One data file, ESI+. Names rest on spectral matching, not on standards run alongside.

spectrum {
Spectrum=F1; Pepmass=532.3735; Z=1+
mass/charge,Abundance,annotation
86.0965,23.4,C5H12N+
104.1069,100.0,C5H14NO+
146.9815,9.4,C2H5NaO4P+
473.2993,59.1,C23H47NaO6P+
532.3733,8.9,precursor
}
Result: C26H56NO6P, seen as [M+Na]+: LPC O-18:0. Branching and the place of the chain on the backbone are not determined. Belongs to ether lysophosphatidylcholine. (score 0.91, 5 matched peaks). Eluted at 7.7 min.

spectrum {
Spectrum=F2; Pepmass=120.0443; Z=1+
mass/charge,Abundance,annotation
65.0389,14.5,C5H5+
92.0494,87.8,C6H6N+
102.0915,2.4,
120.0443,100.0,precursor
}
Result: Ion formula C7H6NO+; adduct and structure open. Eluted at 7.8 min.

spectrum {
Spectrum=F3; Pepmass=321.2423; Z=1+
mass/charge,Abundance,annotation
67.0546,3.8,C5H7+
69.0700,6.2,C5H9+
71.0496,3.7,C4H7O+
71.0860,3.0,C5H11+
81.0698,7.2,C6H9+
93.0697,4.1,C7H9+
95.0854,7.2,C7H11+
107.0854,4.9,C8H11+
109.0647,4.3,C7H9O+
109.1014,4.6,C8H13+
119.0855,4.8,C9H11+
121.1011,4.4,C9H13+
123.0805,23.7,C8H11O+
147.1171,2.5,C11H15+
151.1113,2.9,C10H15O+
159.1162,3.1,C12H15+
161.1325,2.5,C12H17+
179.1429,16.7,C12H19O+
265.1799,29.8,C16H25O3+
280.0969,2.5,
286.0888,2.7,
303.2317,5.6,C20H31O2+
321.2422,100.0,precursor
}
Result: Ion formula C20H33O3+; adduct and structure open. Eluted at 7.8 min.

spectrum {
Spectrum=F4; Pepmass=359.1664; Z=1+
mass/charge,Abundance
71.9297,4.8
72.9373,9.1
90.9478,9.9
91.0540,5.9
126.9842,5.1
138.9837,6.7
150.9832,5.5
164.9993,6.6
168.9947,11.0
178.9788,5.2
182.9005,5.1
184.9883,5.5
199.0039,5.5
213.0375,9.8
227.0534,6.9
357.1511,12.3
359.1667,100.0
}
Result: Not annotated. Eluted at 7.9 min.

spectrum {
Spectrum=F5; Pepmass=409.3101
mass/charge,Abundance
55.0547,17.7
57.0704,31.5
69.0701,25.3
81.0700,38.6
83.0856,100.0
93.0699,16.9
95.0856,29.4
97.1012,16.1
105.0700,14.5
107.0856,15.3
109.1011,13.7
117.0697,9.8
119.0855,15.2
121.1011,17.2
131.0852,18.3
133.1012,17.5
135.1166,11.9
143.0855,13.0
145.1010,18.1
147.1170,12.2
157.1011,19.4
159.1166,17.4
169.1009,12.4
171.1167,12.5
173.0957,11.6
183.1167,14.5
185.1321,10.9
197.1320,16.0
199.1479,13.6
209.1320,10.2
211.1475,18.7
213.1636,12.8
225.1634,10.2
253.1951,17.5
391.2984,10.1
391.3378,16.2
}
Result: Not annotated. Eluted at 7.9 min.

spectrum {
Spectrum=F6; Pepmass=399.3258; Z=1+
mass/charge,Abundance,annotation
67.0545,2.0,
71.0494,18.7,C4H7O+
81.0699,3.4,
93.0700,3.3,
95.0857,2.4,
105.0702,2.4,
107.0850,2.8,
109.1010,9.4,C8H13+
111.0441,3.3,
119.0853,3.1,
121.1010,4.3,C9H13+
127.1116,100.0,C8H15O+
131.0853,3.4,
133.1010,4.8,C10H13+
135.1167,3.2,
145.1014,4.6,C11H13+
147.1162,3.5,
159.1168,6.7,C12H15+
161.1327,2.6,
183.1165,3.5,
185.1321,2.8,
197.1328,3.7,
199.1480,3.0,
201.1643,4.1,C15H21+
213.1639,11.5,C16H21+
253.1949,2.7,
255.2105,6.7,C19H27+
269.1887,2.8,
273.2196,3.7,
295.2412,3.2,
363.3042,7.7,C27H39+
381.3147,21.5,C27H41O+
399.3261,25.0,precursor
}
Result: Ion formula probably C27H43O2+. Likely class: Steroids and steroid derivatives. Eluted at 8.0 min.

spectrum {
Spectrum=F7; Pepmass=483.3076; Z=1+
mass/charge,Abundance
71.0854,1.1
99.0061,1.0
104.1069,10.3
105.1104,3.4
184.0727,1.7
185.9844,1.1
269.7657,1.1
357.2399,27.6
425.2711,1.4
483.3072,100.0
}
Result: Unknown. Eluted at 8.0 min.

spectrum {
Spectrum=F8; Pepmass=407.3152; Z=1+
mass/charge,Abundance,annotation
55.0545,5.3,C4H7+
57.0704,3.0,
67.0543,2.9,
69.0702,16.9,C5H9+
81.0700,10.7,C6H9+
83.0855,3.2,
93.0697,15.9,C7H9+
95.0855,10.6,C7H11+
97.0647,3.8,
97.1011,4.4,C7H13+
101.0961,9.1,C6H13O+
107.0856,17.4,C8H11+
109.0648,3.6,
109.1014,7.2,C8H13+
119.0854,4.8,C9H11+
121.1012,10.2,C9H13+
123.0803,7.3,C8H11O+
125.0948,2.6,
133.1016,4.8,C10H13+
135.0805,13.6,C9H11O+
135.1164,3.5,
137.0590,2.6,
139.0750,4.8,C8H11O2+
145.1008,3.6,
147.1170,4.4,C11H15+
149.1326,6.1,C11H17+
175.1480,6.3,C13H19+
177.1272,18.3,C12H17O+
181.1585,6.2,C12H21O+
191.1431,6.3,C13H19O+
209.1532,8.0,C13H21O2+
211.1684,3.2,
375.2888,100.0,C24H39O3+
386.0663,2.9,
403.0666,3.1,
407.3145,9.0,precursor
}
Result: Ion formula C25H43O4+; adduct and structure open. Eluted at 8.0 min.

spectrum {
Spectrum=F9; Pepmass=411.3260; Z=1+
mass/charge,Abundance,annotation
67.0546,2.5,
69.0702,4.6,C5H9+
81.0700,7.5,C6H9+
83.0857,4.9,C6H11+
95.0854,8.3,C7H11+
97.1013,3.8,
107.0855,2.7,
109.1011,5.9,C8H13+
121.1012,2.4,
123.1168,6.5,C9H15+
144.0804,3.0,
145.1010,3.4,
147.0804,2.5,
149.1324,2.0,
158.0728,2.0,
171.0799,2.1,
173.0960,76.9,C12H13O+
175.1115,25.1,C12H15O+
187.1116,4.2,C13H15O+
191.1064,100.0,C12H15O2+
199.1108,2.9,
201.1277,7.0,C14H17O+
213.1272,6.1,C15H17O+
215.1430,5.8,C15H19O+
225.1268,2.2,
227.1434,5.5,C16H19O+
229.1585,2.2,
241.1578,5.1,C17H21O+
267.1730,3.7,
269.1900,3.2,
295.2049,3.0,
382.3466,2.9,
393.3147,30.4,C28H41O+
394.3466,12.0,
411.3257,28.6,precursor
}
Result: Ion formula C28H43O2+; adduct and structure open. Likely class: Steroids and steroid derivatives. Eluted at 8.1 min.

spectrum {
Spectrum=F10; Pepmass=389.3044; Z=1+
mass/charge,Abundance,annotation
63.0758,4.1,
67.0544,4.7,C5H7+
81.0700,6.0,C6H9+
83.0856,7.3,C6H11+
93.0698,8.2,C7H9+
95.0855,14.0,C7H11+
105.0702,4.7,C8H9+
107.0853,9.9,C8H11+
109.0648,7.4,C7H9O+
121.1009,5.6,C9H13+
123.0805,23.3,C8H11O+
135.0804,10.5,C9H11O+
145.1012,6.5,C11H13+
173.1319,4.9,C13H17+
177.1274,8.8,C12H17O+
179.1429,92.5,C12H19O+
181.1610,5.6,
193.1583,4.9,C13H21O+
205.1582,6.4,C14H21O+
226.1422,5.2,
341.8687,4.9,
389.3056,100.0,precursor
}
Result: Ion formula C25H41O3+; adduct and structure open. Eluted at 8.3 min.

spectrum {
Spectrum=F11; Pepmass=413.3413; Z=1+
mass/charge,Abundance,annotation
55.0546,6.6,C4H7+
67.0548,8.4,C5H7+
69.0702,12.4,C5H9+
80.0695,5.1,
81.0701,23.9,C6H9+
93.0702,10.2,C7H9+
94.0857,5.8,
95.0854,17.5,C7H11+
97.1014,11.1,C7H13+
107.0853,11.8,C8H11+
109.1011,13.8,C8H13+
121.1011,8.7,C9H13+
123.1166,6.4,C9H15+
135.1165,9.0,C10H15+
145.1018,8.4,C11H13+
155.0069,5.6,
157.1005,10.3,C12H13+
159.1174,7.9,C12H15+
161.1321,9.2,C12H17+
175.1118,10.5,C12H15O+
314.8297,6.1,
395.3297,11.1,C28H43O+
410.7623,5.9,
413.3413,100.0,precursor
}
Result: Ion formula C28H45O2+; adduct and structure open. Eluted at 8.6 min.

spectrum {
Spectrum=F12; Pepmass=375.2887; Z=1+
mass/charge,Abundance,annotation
67.0544,7.6,C5H7+
69.0702,5.1,C5H9+
79.0542,3.7,C6H7+
81.0700,7.8,C6H9+
83.0851,3.5,C6H11+
93.0697,8.3,C7H9+
95.0856,10.8,C7H11+
97.0652,4.7,C6H9O+
105.0700,4.3,C8H9+
107.0855,6.0,C8H11+
109.0650,5.5,C7H9O+
109.1012,5.9,C8H13+
117.0184,3.4,
119.0856,8.4,C9H11+
121.1011,7.4,C9H13+
123.0804,29.8,C8H11O+
123.1058,3.3,
123.1164,3.5,C9H15+
135.0801,7.8,C9H11O+
137.0963,3.6,C9H13O+
144.9537,3.4,
145.1006,3.2,C11H13+
147.1158,5.1,C11H15+
179.1427,42.1,C12H19O+
193.1579,4.3,C13H21O+
319.2254,5.5,
375.2887,100.0,precursor
}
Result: Ion formula C24H39O3+; adduct and structure open. Eluted at 8.6 min.

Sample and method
Source given for the study: environmental samples
Acquired on: Q Exactive
Run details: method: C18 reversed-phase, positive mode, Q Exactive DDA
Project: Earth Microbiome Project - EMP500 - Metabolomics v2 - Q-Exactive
